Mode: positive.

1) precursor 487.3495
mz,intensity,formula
70.066,20,C4H8N+
115.086,24,C5H11N2O+
158.092,80,C6H12N3O2+
175.119,44,C6H15N4O2+
352.223,26,C20H32O5+•
369.249,129,C18H33N4O4+
433.316,20,C24H41N4O3+ loss of 3 H2O
451.327,59,C24H43N4O4+ loss of 2 H2O
469.338,141,C24H45N4O5+ loss of H2O
487.349,999,C24H47N4O6+ (precursor)
-> Ion C24H47N4O6+, likely [M+H]+ of C24H46N4O6; structure open. Likely class: Carboxylic acids and derivatives. Retention 297 s.

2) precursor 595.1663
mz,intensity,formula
287.055,107,C15H11O6+
301.070,999,C16H13O6+
463.123,117,C22H23O11+
-> Ion formula C27H31O15+; adduct and structure open. Retention 283 s.

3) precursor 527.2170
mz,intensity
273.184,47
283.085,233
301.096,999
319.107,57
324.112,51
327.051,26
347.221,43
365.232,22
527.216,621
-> No confident match or formula. Retention 325 s.

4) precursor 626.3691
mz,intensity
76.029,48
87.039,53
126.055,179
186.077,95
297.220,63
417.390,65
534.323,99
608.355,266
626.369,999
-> No annotation. Retention 383 s.

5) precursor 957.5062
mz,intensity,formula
85.029,106,C4H5O2+
141.018,44,C6H5O4+
175.148,42,C13H19+
419.330,89,C30H43O+
425.341,103,C29H45O2+
437.341,344,C30H45O2+
455.352,999,C30H47O3+
473.364,75,C30H49O4+
595.361,47,C36H51O7+
747.646,40,
-> Ion C48H77O19+, likely [M+H]+ of C48H76O19; structure open. Retention 339 s.
Chance of each structure for C48H76O19 [M+H]+: CC1OC(OC2C(OC3C(OC4CCC5(C)C(CCC6(C)C5CC=C5C7CC(C)(C)CC(O)C7(C)CC(=O)C56C)C4(C)CO)OC(C(=O)O)C(O)C3O)OC(CO)C(O)C2O)C(O)C(O)C1O (0.07); CC1OC(OC2C(OC3C(OC4CCC5(C)C(CCC6(C)C5C(=O)C=C5C7CC(C)(C)CC(O)C7(C)CCC56C)C4(C)CO)OC(C(=O)O)C(O)C3O)OC(CO)C(O)C2O)C(O)C(O)C1O (0.04); something else (0.89)

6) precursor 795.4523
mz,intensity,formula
91.039,58,C3H7O3+
141.018,133,C6H5O4+
145.049,77,C6H9O4+
149.132,71,C11H17+
163.060,86,C6H11O5+
177.164,65,C13H21+
421.346,358,C30H45O+
439.357,999,C30H47O2+
457.365,162,C30H49O3+
633.399,142,C36H57O9+
-> Ion formula C42H67O14+; adduct and structure open. Retention 363 s.

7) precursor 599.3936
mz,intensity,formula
95.086,771,C7H11+
109.101,683,C8H13+
135.117,617,C10H15+
189.164,727,C14H21+
203.179,999,C15H23+
217.195,614,C16H25+
229.195,611,C17H25+
405.352,921,C30H45+
423.362,659,C30H47O+
599.396,667,C36H55O7+ (precursor)
-> Ion formula C36H55O7+; adduct and structure open. Retention 404 s.

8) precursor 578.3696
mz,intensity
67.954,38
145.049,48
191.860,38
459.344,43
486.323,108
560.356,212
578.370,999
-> Unassigned. Retention 369 s.

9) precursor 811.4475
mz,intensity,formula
85.029,42,C4H5O2+
141.018,58,C6H5O4+
159.028,31,
163.060,56,C6H11O5+
187.148,34,
419.334,81,
437.341,320,C30H45O2+
455.352,999,C30H47O3+
473.361,259,C30H49O4+
631.381,37,
-> Ion C42H67O15+, likely [M+H]+ of C42H66O15; structure open. Retention 364 s.
Chance of each structure for C42H66O15 [M+H]+: Azukisaponin III, CC1(C(=O)O)CCC2(C)CCC3(C)C(=CCC4C5(C)CCC(OC6OC(C(=O)O)C(O)C(O)C6OC6OC(CO)C(O)C(O)C6O)C(C)(CO)C5CCC43C)C2C1 (0.10); something else (0.90)

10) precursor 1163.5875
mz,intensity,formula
85.029,239,C4H5O2+
109.029,178,C6H5O2+
127.039,370,C6H7O3+
141.019,141,C6H5O4+
145.049,214,C6H9O4+
187.060,306,C8H11O5+
205.071,999,C8H13O6+
217.194,128,C16H25+
405.352,157,C30H45+
423.362,517,C30H47O+
-> Ion C56H91O25+, likely [M+H]+ of C56H90O25; structure open. Retention 304 s.

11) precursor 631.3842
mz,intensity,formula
133.102,91,C10H13+
141.018,75,C6H5O4+
189.164,96,C14H21+
215.144,77,
419.331,129,C30H43O+
425.340,57,C29H45O2+
437.341,999,C30H45O2+
455.352,900,C30H47O3+
613.373,126,C36H53O8+ loss of H2O
631.385,298,C36H55O9+ (precursor)
-> Ion formula C36H55O9+; adduct and structure open. Retention 353 s.

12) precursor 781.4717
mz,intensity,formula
111.044,114,C6H7O2+
141.018,207,C6H5O4+
203.179,173,C15H23+
217.195,133,C16H25+
247.205,105,C17H27O+
305.086,237,C12H17O9+
405.351,146,C30H45+
423.362,999,C30H47O+
441.372,915,C30H49O2+
599.393,161,C36H55O7+
-> Ion C42H69O13+, likely [M+H]+ of C42H68O13; structure open. Retention 404 s.

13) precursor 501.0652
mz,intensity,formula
140.068,70,
199.021,75,C6H8NaO6+
325.031,999,C15H10NaO7+
325.070,57,
343.011,40,
386.230,546,
501.065,200,C21H18NaO13+ (precursor)
-> Ion C21H18NaO13+, likely [M+Na]+ of C21H18O13; structure open. Retention 308 s.
Chance of each structure for C21H18O13 [M+Na]+: Quercetin-3-O-glucuronide, O=C(O)C1OC(Oc2c(-c3ccc(O)c(O)c3)oc3cc(O)cc(O)c3c2=O)C(O)C(O)C1O (0.17); O=C(O)C1OC(Oc2cc(O)cc3oc(-c4ccc(O)c(O)c4)c(O)c(=O)c23)C(O)C(O)C1O (0.05); something else (0.78)

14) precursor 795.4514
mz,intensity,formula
141.018,133,C6H5O4+
163.060,63,C6H11O5+
245.190,59,C17H25O+
271.206,44,C19H27O+
381.315,90,C27H41O+
403.336,63,C30H43+
421.346,627,C30H45O+
439.357,999,C30H47O2+
597.378,188,C36H53O7+
615.390,58,C36H55O8+
-> Ion formula C42H67O14+; adduct and structure open. Retention 405 s.

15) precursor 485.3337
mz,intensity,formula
70.066,31,C4H8N+
112.087,23,C5H10N3+
115.087,24,C5H11N2O+
116.071,27,C5H10NO2+
158.092,71,C6H12N3O2+
175.119,48,C6H15N4O2+
369.249,125,C18H33N4O4+
449.312,45,C24H41N4O4+ loss of 2 H2O
467.323,151,C24H43N4O5+ loss of H2O
485.334,999,C24H45N4O6+ (precursor)
-> Ion C24H45N4O6+, likely [M+H]+ of C24H44N4O6; structure open. Likely class: Carboxylic acids and derivatives. Retention 286 s.

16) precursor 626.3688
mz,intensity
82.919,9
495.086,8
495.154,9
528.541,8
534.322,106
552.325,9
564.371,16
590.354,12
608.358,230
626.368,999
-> Unassigned. Retention 382 s.

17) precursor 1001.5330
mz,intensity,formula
85.029,238,C4H5O2+
129.055,92,C6H9O3+
141.018,197,C6H5O4+
177.163,85,C13H21+
189.163,80,C14H21+
201.164,105,C15H21+
203.179,93,C15H23+
405.352,221,C30H45+
423.362,999,C30H47O+
581.384,93,C36H53O6+
-> Ion C50H81O20+, likely [M+H]+ of C50H80O20; structure open. Retention 390 s.

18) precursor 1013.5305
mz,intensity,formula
85.029,289,C4H5O2+
109.101,129,C8H13+
129.055,141,C6H9O3+
141.018,200,C6H5O4+
203.179,196,C15H23+
217.195,160,C16H25+
405.351,252,C30H45+
423.362,999,C30H47O+
493.368,158,C33H49O3+
511.378,129,C33H51O4+
-> Ion formula C51H81O20+; adduct and structure open. Retention 405 s.
Chance of each structure for C51H80O20 [M+H]+: CC1OC(OC2C(OC3C(OC4CCC5(C)C(CCC6(C)C5CC=C5C7CC(C)(C)CC(OC=CC(=O)O)C7(C)CCC56C)C4(C)CO)OC(C(=O)O)C(O)C3O)OC(CO)C(O)C2O)C(O)C(O)C1O (0.20); something else (0.80)

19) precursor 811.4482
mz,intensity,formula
141.018,215,C6H5O4+
163.060,106,C6H11O5+
173.133,110,C13H17+
187.148,109,C14H19+
221.154,115,C14H21O2+
231.175,189,C16H23O+
407.332,100,C29H43O+
419.331,346,C30H43O+
437.341,999,C30H45O2+
455.351,197,C30H47O3+
-> Ion C42H67O15+, likely [M+H]+ of C42H66O15; structure open. Retention 365 s.
Chance of each structure for C42H66O15 [M+H]+: Azukisaponin III, CC1(C(=O)O)CCC2(C)CCC3(C)C(=CCC4C5(C)CCC(OC6OC(C(=O)O)C(O)C(O)C6OC6OC(CO)C(O)C(O)C6O)C(C)(CO)C5CCC43C)C2C1 (0.12); something else (0.88)

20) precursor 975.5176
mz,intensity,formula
85.029,179,C4H5O2+
141.018,592,C6H5O4+
145.050,209,C6H9O4+
163.060,280,C6H11O5+
189.164,160,C14H21+
203.179,189,C15H23+
411.362,177,C29H47O+
421.346,807,C30H45O+
439.357,999,C30H47O2+
457.367,899,C30H49O3+
-> Ion C48H79O20+, likely [M+H]+ of C48H78O20; structure open. Retention 300 s.

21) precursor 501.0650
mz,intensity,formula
85.029,53,C4H5O2+
97.029,50,C5H5O2+
141.018,52,C6H5O4+
196.902,38,
199.021,72,C6H8NaO6+
307.191,45,
325.032,999,C15H10NaO7+
386.229,108,
457.327,42,
501.065,165,C21H18NaO13+ (precursor)
-> Ion C21H18NaO13+, likely [M+Na]+ of C21H18O13; structure open. Retention 303 s.
Chance of each structure for C21H18O13 [M+Na]+: Quercetin-3-O-glucuronide, O=C(O)C1OC(Oc2c(-c3ccc(O)c(O)c3)oc3cc(O)cc(O)c3c2=O)C(O)C(O)C1O (0.17); O=C(O)C1OC(Oc2cc(O)cc3oc(-c4ccc(O)c(O)c4)c(O)c(=O)c23)C(O)C(O)C1O (0.05); something else (0.78)

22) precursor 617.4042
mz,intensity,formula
95.086,550,C7H11+
109.101,669,C8H13+
149.133,501,C11H17+
161.132,466,C12H17+
177.164,459,C13H21+
189.163,610,C14H21+
201.164,467,C15H21+
203.179,999,C15H23+
217.195,678,C16H25+
423.362,971,C30H47O+
-> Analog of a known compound (CC(=O)OCC1(C)C(OC(C)=O)CCC2(C)CC3CCC4=C(CC(=O)C5C4(C)CCC(OC(C)=O)C5(C)C)CC3(C)CC21); mass difference +18.0106, +H2O. That gives C36H57O8+. Most simply water added: a hydrated form, or a less dehydrated ion of the same compound, position undetermined. The link is tentative. Retention 402 s.

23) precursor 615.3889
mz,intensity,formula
109.102,269,C8H13+
141.018,324,C6H5O4+
177.163,315,C13H21+
189.164,383,C14H21+
215.179,365,C16H23+
217.195,379,C16H25+
229.195,426,C17H25+
421.346,999,C30H45O+
439.357,324,C30H47O2+
615.389,413,C36H55O8+ (precursor)
-> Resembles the [M+H]+ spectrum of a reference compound (CC(=O)OCC1(C)C(OC(C)=O)CCC2(C)CC3CCC4=C(CC(=O)C5C4(C)CCC(OC(C)=O)C5(C)C)CC3(C)CC21, m/z 599.3942); the precursor differs by +O. That gives C36H54O8 ([M+H]+). Probably an extra oxygen (hydroxylated or oxidized form); the site is not known. The formula is firmer than the structure. Retention 350 s.

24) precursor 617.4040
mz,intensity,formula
95.086,549,C7H11+
109.102,600,C8H13+
159.029,384,C6H7O5+
161.133,400,C12H17+
177.164,444,C13H21+
189.164,547,C14H21+
203.179,906,C15H23+
217.195,598,C16H25+
229.195,409,C17H25+
423.362,999,C30H47O+
-> Level 3: related to the [M+H]+ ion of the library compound, CC(=O)OCC1(C)C(OC(C)=O)CCC2(C)CC3CCC4C(=CC(=O)C5C(C)(C)C(OC(C)=O)CCC45C)CC3(C)CC21, with +H2O (+18.0106 Da). That gives C36H57O8+. Suggests water added: a hydrated form, or a less dehydrated ion of the same compound. The scaffold is a hypothesis. Retention 404 s.

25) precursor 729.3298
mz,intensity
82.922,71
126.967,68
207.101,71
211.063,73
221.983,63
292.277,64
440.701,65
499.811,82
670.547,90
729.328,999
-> Not annotated. Retention 330 s.

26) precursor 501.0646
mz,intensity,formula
51.922,21,
140.068,37,
199.021,88,C6H8NaO6+
289.178,30,
325.031,999,C15H10NaO7+
501.063,226,C21H18NaO13+ (precursor)
-> Ion C21H18NaO13+, likely [M+Na]+ of C21H18O13; structure open. Retention 300 s.
Chance of each structure for C21H18O13 [M+Na]+: Quercetin-3-O-glucuronide, O=C(O)C1OC(Oc2c(-c3ccc(O)c(O)c3)oc3cc(O)cc(O)c3c2=O)C(O)C(O)C1O (0.17); O=C(O)C1OC(Oc2cc(O)cc3oc(-c4ccc(O)c(O)c4)c(O)c(=O)c23)C(O)C(O)C1O (0.05); something else (0.78)

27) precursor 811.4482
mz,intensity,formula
85.029,146,C4H5O2+
141.018,307,C6H5O4+
145.050,132,C6H9O4+
163.060,149,C6H11O5+
249.184,164,C16H25O2+
407.332,177,C29H43O+
419.329,281,C30H43O+
425.342,341,C29H45O2+
437.341,999,C30H45O2+
455.350,379,C30H47O3+
-> Ion C42H67O15+, likely [M+H]+ of C42H66O15; structure open. Retention 385 s.

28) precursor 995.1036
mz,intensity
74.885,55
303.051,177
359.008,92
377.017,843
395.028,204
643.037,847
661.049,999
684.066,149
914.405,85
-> Not annotated. Retention 280 s.

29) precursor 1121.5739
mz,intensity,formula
85.029,578,C4H5O2+
97.029,175,C5H5O2+
127.039,350,C6H7O3+
141.018,340,C6H5O4+
145.049,747,C6H9O4+
163.060,527,C6H11O5+
203.179,180,C15H23+
405.351,236,C30H45+
423.362,999,C30H47O+
441.373,251,C30H49O2+
-> Ion C54H89O24+, likely [M+H]+ of C54H88O24; structure open. Likely class: Prenol lipids. Retention 295 s.

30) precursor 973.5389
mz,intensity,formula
85.029,350,C4H5O2+
129.055,239,C6H9O3+
141.018,232,C6H5O4+
187.148,197,C14H19+
203.179,166,C15H23+
215.179,178,C16H23+
381.315,225,C27H41O+
403.336,164,C30H43+
421.346,999,C30H45O+
439.357,950,C30H47O2+
-> Ion C49H81O19+, likely [M+H]+ of C49H80O19; structure open. Retention 379 s.

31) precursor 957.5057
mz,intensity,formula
85.029,70,C4H5O2+
129.055,48,C6H9O3+
141.018,55,C6H5O4+
235.169,95,C15H23O2+
419.330,63,C30H43O+
437.341,308,C30H45O2+
455.352,999,C30H47O3+
473.362,334,C30H49O4+
613.373,53,C36H53O8+
649.391,46,
-> Ion C48H77O19+, likely [M+H]+ of C48H76O19; structure open. Retention 354 s.
Chance of each structure for C48H76O19 [M+H]+: CC1OC(OC2C(OC3C(OC4CCC5(C)C(CCC6(C)C5CC=C5C7CC(C)(C)CC(O)C7(C)CC(=O)C56C)C4(C)CO)OC(C(=O)O)C(O)C3O)OC(CO)C(O)C2O)C(O)C(O)C1O (0.07); CC1OC(OC2C(OC3C(OC4CCC5(C)C(CCC6(C)C5C(=O)C=C5C7CC(C)(C)CC(O)C7(C)CCC56C)C4(C)CO)OC(C(=O)O)C(O)C3O)OC(CO)C(O)C2O)C(O)C(O)C1O (0.04); something else (0.89)

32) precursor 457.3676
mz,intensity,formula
95.086,122,C7H11+
109.101,168,C8H13+
175.149,115,C13H19+
189.164,171,C14H21+
201.164,187,C15H21+
203.179,198,C15H23+
215.180,177,C16H23+
421.346,509,C30H45O+ loss of 2 H2O
439.356,236,C30H47O2+ loss of H2O
457.368,999,C30H49O3+ (precursor)
-> Ion formula C30H49O3+; adduct and structure open. Retention 397 s.

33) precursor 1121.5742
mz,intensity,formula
85.029,630,C4H5O2+
97.029,206,C5H5O2+
127.039,373,C6H7O3+
141.018,375,C6H5O4+
145.049,813,C6H9O4+
163.060,571,C6H11O5+
217.195,199,C16H25+
405.352,242,C30H45+
423.362,999,C30H47O+
441.373,246,C30H49O2+
-> Ion C54H89O24+, likely [M+H]+ of C54H88O24; structure open. Likely class: Prenol lipids. Retention 289 s.

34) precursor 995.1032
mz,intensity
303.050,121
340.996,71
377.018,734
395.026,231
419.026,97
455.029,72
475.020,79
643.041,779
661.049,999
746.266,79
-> Not annotated. Retention 279 s.

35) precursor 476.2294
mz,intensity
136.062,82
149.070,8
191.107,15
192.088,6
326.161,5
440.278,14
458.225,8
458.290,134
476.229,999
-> No annotation. Retention 367 s.

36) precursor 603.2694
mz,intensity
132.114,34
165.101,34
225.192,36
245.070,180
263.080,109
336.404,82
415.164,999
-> Unassigned. Retention 309 s.

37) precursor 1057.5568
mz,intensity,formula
85.029,160,C4H5O2+
115.039,99,C5H7O3+
129.055,114,C6H9O3+
141.018,121,C6H5O4+
201.163,91,C15H21+
203.180,117,C15H23+
217.195,102,C16H25+
405.351,243,C30H45+
423.362,999,C30H47O+
581.382,100,
-> Ion formula C53H85O21+; adduct and structure open. Retention 400 s.

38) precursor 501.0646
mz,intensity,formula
124.950,27,
140.068,49,
154.048,27,
179.839,28,
199.021,145,C6H8NaO6+
321.137,47,
325.032,999,C15H10NaO7+
327.050,37,
336.392,52,
501.065,186,C21H18NaO13+ (precursor)
-> Ion C21H18NaO13+, likely [M+Na]+ of C21H18O13; structure open. Retention 301 s.
Chance of each structure for C21H18O13 [M+Na]+: Quercetin-3-O-glucuronide, O=C(O)C1OC(Oc2c(-c3ccc(O)c(O)c3)oc3cc(O)cc(O)c3c2=O)C(O)C(O)C1O (0.17); O=C(O)C1OC(Oc2cc(O)cc3oc(-c4ccc(O)c(O)c4)c(O)c(=O)c23)C(O)C(O)C1O (0.05); something else (0.78)

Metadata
Sample origin: Phaseolus vulgaris
Instrument: Orbitrap Fusion
Study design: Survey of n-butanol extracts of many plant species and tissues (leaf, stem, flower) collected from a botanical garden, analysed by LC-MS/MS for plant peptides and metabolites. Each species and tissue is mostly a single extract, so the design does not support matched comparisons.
Setting: botanical garden, adult live plants
Data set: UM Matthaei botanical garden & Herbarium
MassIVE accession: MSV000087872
